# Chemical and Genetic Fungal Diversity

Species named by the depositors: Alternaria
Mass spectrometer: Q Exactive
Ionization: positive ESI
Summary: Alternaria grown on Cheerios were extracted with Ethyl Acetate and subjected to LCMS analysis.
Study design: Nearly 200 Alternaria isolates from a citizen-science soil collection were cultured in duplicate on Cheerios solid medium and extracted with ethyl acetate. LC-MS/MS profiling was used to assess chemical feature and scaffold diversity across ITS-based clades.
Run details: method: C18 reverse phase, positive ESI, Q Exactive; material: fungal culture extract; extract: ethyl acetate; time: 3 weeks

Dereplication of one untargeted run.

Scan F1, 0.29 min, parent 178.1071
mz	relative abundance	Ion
57.034	4.8	C3H5O+
69.033	10.7	C4H5O+
71.049	11.2	C4H7O+
79.054	12.2	C6H7+ loss of CH9NO4
83.049	6.2	C5H7O+ loss of C2H9NO3
95.049	4.5	C6H7O+ loss of CH9NO3
97.065	16.5	C6H9O+ loss of CH7NO3
99.044	4.8	C5H7O2+ loss of C2H9NO2
113.059	47.1	C6H9O2+ loss of CH7NO2
125.059	54.4	C7H9O2+ loss of 2 H2O + NH3
133.065	4.6
136.061	6.7
143.070	100.0	C7H11O3+ loss of H2O + NH3
149.059	5.1
-> Likely formula C7H12O4 ([M+NH4]+, ion C7H16NO4+).

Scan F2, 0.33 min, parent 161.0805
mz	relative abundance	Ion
67.054	16.7	C5H7+ loss of C2H6O4
69.033	12.8	C4H5O+ loss of C3H8O3
69.070	17.6	C5H9+ loss of C2H4O4
71.049	79.8	C4H7O+ loss of C3H6O3
79.054	67.4	C6H7+ loss of CH6O4
83.049	33.6	C5H7O+ loss of C2H6O3
95.049	19.0	C6H7O+ loss of CH6O3
97.065	62.7	C6H9O+ loss of CH2O2 + H2O
107.049	17.0	C7H7O+ loss of 3 H2O
113.059	100.0	C6H9O2+ loss of CH4O2
118.028	11.0
125.059	82.3	C7H9O2+ loss of 2 H2O
143.070	59.6	C7H11O3+ loss of H2O
144.065	8.7
-> Likely formula C7H12O4 ([M+H]+, ion C7H13O4+).

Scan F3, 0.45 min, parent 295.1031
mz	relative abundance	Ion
67.054	4.3	C5H7+
71.049	9.8	C4H7O+
113.059	13.2	C6H9O2+
136.062	38.1
137.046	100.0	C5H5N4O+
141.054	4.2	C7H9O3+
258.084	4.0
-> Likely formula C12H14N4O5 ([M+H]+, ion C12H15N4O5+).

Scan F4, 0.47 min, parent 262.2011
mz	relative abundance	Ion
81.070	7.2	C6H9+
98.096	15.6	C6H12N+
116.107	8.1	C6H14NO+
125.023	10.3
136.062	43.0
137.046	5.3
141.054	10.9	C7H9O3+
153.018	8.9
156.138	32.8	C9H18NO+
174.148	90.7	C9H20NO2+ loss of C4H8O2
244.191	6.7	C13H26NO3+ loss of H2O
244.997	6.5
245.225	6.0
262.201	100.0	C13H28NO4+ precursor
-> Composition C13H28NO4+; not identified further.

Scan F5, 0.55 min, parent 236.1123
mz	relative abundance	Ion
55.018	17.2	C3H3O+
113.059	6.0	C6H9O2+
141.054	100.0	C7H9O3+ loss of C2H9NO3
155.070	5.3	C8H11O3+ loss of CH7NO3
157.101	5.7
159.065	7.1	C7H11O4+ loss of C2H7NO2
159.117	5.6
175.111	5.7
177.054	14.0
183.065	6.1	C9H11O4+ loss of 2 H2O + NH3
213.006	6.6
217.085	8.5
218.089	5.6
231.017	9.3
-> Likely formula C9H14O6 ([M+NH4]+, ion C9H18NO6+).

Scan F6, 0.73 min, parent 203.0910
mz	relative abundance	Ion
67.054	7.7	C5H7+
69.033	5.0	C4H5O+
69.070	6.7	C5H9+
71.049	37.0	C4H7O+
79.054	70.4	C6H7+
83.049	37.1	C5H7O+
95.049	12.1	C6H7O+
97.065	27.3	C6H9O+
102.091	4.3
107.049	13.6	C7H7O+ loss of C2H8O4
113.059	91.2	C6H9O2+ loss of C3H6O3
125.059	74.9	C7H9O2+ loss of C2H6O3
143.070	100.0	C7H11O3+ loss of C2H4O2
161.080	11.6	C7H13O4+ loss of C2H2O
-> Composition C9H15O5+; not identified further.

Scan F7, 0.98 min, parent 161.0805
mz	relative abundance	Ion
67.054	17.1	C5H7+ loss of C2H6O4
69.033	11.8	C4H5O+ loss of C3H8O3
69.070	16.5	C5H9+ loss of C2H4O4
71.049	83.3	C4H7O+ loss of C3H6O3
79.054	65.7	C6H7+ loss of CH6O4
83.049	30.5	C5H7O+ loss of C2H6O3
95.049	18.2	C6H7O+ loss of CH6O3
97.065	54.7	C6H9O+ loss of CH2O2 + H2O
107.049	14.1	C7H7O+ loss of 3 H2O
113.059	100.0	C6H9O2+ loss of CH4O2
125.059	66.9	C7H9O2+ loss of 2 H2O
133.065	10.7
138.034	12.0
143.070	48.0	C7H11O3+ loss of H2O
-> Composition C7H13O4+; not identified further.

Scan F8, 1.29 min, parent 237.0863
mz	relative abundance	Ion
125.060	3.7
131.073	37.8	C9H9N+•
132.057	6.9
160.063	6.4
165.066	100.0	C8H9N2O2+ loss of C3H4O2
166.069	3.7
173.083	14.9
177.066	26.8	C9H9N2O2+ loss of C2H4O2
195.076	63.3	C9H11N2O3+ loss of C2H2O
202.073	5.3
205.081	4.2
207.077	10.2	C10H11N2O3+ loss of CH2O
219.079	6.6
237.088	40.1	C11H13N2O4+ precursor
-> Tentative composition C11H13N2O4+.
Possible structures (probability): Corynecin I, CC(=O)NC(CO)C(O)c1ccc([N+](=O)[O-])cc1 as [M+H-H2O]+ (0.30); CC1=NC(CO)C(c2ccc([N+](=O)[O-])cc2)O1 as [M+H]+ (0.07); not listed (0.63)

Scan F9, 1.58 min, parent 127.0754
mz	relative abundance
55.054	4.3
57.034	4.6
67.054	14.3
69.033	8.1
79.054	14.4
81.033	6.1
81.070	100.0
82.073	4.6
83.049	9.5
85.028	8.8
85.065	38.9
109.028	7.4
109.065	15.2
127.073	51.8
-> No annotation.

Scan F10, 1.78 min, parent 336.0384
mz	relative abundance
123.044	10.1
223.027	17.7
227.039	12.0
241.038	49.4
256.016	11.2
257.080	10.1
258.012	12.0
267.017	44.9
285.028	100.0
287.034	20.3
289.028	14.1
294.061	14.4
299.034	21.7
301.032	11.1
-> Unknown.

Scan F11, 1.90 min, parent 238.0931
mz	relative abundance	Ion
121.065	3.6
139.039	3.2
147.044	3.3
153.091	6.6
165.054	4.3
181.086	4.1
193.049	7.1
198.112	63.4
207.065	14.1
208.068	3.5
219.064	3.3
220.082	100.0	C9H10N5O2+ loss of H2O
221.085	6.0
238.090	3.8	C9H12N5O3+ precursor
-> Likely formula C9H11N5O3 ([M+H]+, ion C9H12N5O3+). Class: Pteridines and derivatives.
Possible structures for C9H11N5O3 [M+H]+ (probability): Biopterin, CC(O)C(O)c1cnc2[nH]c(=N)nc(O)c2n1 (0.35); Primapterin, CC(O)C(O)c1cnc2c(=O)[nH]c(N)nc2n1 (0.08); not listed (0.57)

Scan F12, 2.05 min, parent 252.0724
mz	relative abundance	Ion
82.040	2.4	C3H4N3+
134.035	1.7	C6H4N3O+
137.046	1.5	C5H5N4O+
149.046	1.1
178.072	1.2
206.067	22.2	C8H8N5O2+ loss of CH2O2
208.082	2.4	C8H10N5O2+ loss of CO2
224.077	32.1	C8H10N5O3+ loss of CO
225.081	1.4
234.060	2.6
252.072	100.0	C9H10N5O4+ precursor
-> Composition C9H10N5O4+; not identified further.

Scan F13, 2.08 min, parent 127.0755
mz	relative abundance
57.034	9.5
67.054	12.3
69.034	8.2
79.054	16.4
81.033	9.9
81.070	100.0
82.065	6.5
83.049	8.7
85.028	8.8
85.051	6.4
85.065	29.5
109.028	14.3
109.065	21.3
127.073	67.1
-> Not annotated.

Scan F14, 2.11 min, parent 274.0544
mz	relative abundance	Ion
121.028	5.2
163.072	8.7
230.064	100.0	C8H9N5NaO2+ loss of CO2
231.067	5.5
248.075	3.5
257.080	6.0
-> Likely formula C9H9N5O4 ([M+Na]+, ion C9H9N5NaO4+). This ion alone may not settle the call.

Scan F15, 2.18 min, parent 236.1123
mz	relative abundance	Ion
79.054	5.4	C6H7+
141.054	100.0	C7H9O3+ loss of C2H9NO3
142.058	4.4
151.039	5.1	C8H7O3+ loss of CH11NO3
157.101	3.6
159.065	21.0	C7H11O4+ loss of C2H7NO2
159.116	4.3
173.059	3.9
175.111	5.4
191.070	5.7
206.081	6.9
207.065	8.2
217.085	5.8
219.065	30.1
-> Likely formula C9H14O6 ([M+NH4]+, ion C9H18NO6+).

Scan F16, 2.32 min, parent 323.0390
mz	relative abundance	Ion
56.965	4.2
151.038	7.9	C8H7O3+
151.072	5.9
153.054	5.7
175.038	10.3	C10H7O3+
183.062	19.5
231.028	36.3	C12H7O5+ loss of C2H4O4
243.028	15.1	C13H7O5+ loss of CH4O4
259.024	20.5	C13H7O6+ loss of CH2O2 + H2O
261.039	100.0	C13H9O6+ loss of CH2O3
262.041	5.6
272.080	10.2
274.998	7.3
287.018	8.0
-> Likely formula C14H10O9 ([M+H]+, ion C14H11O9+).

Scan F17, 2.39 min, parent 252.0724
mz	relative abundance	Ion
82.040	1.9	C3H4N3+
134.035	1.6	C6H4N3O+
177.054	2.3
189.054	3.1
193.049	8.6
206.067	19.9	C8H8N5O2+ loss of CH2O2
207.068	1.3
208.082	2.4	C8H10N5O2+ loss of CO2
217.049	9.3
224.077	27.6	C8H10N5O3+ loss of CO
225.080	1.4
234.061	2.3
235.060	5.1
252.072	100.0	C9H10N5O4+ precursor
-> Likely formula C9H9N5O4 ([M+H]+, ion C9H10N5O4+).

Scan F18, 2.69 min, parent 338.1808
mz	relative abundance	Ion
124.039	3.5
136.062	100.0	C5H6N5+
302.161	4.6	C15H20N5O2+ loss of 2 H2O
320.171	22.5	C15H22N5O3+ loss of H2O
338.183	52.4	C15H24N5O4+ precursor
-> Likely formula C15H23N5O4 ([M+H]+, ion C15H24N5O4+).

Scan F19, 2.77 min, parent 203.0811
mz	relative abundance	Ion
79.054	15.5	C6H7+
83.049	8.7	C5H7O+
85.039	21.0	C3H5N2O+
97.039	16.4	C4H5N2O+
113.059	21.2
118.065	12.0	C8H8N+ loss of C3H3NO2
120.081	18.3	C8H10N+ loss of C3HNO2
125.059	16.7	C7H9O2+ loss of C4H2N2
130.065	15.0	C9H8N+ loss of C2H3NO2
132.081	100.0	C9H10N+ loss of C2HNO2
143.070	24.5
143.085	11.9
175.086	48.4	C10H11N2O+ loss of CO
203.081	70.9	C11H11N2O2+ precursor
-> Composition C11H11N2O2+; not identified further.

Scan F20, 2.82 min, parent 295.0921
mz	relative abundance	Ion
136.039	4.3	C7H6NO2+
165.066	5.3	C8H9N2O2+
177.066	9.2	C9H9N2O2+
205.060	9.6	C10H9N2O3+ loss of C3H6O3
206.068	18.1	C10H10N2O3+•
219.076	3.9	C11H11N2O3+ loss of C2H4O3
231.053	4.7	C12H9NO4+•
232.071	5.5
247.071	3.1	C12H11N2O4+ loss of CH4O2
249.062	3.3	C12H11NO5+•
258.084	3.4
265.082	13.6	C12H13N2O5+ loss of CH2O
277.080	3.3
295.092	100.0	C13H15N2O6+ precursor
-> Tentative composition C13H15N2O6+.
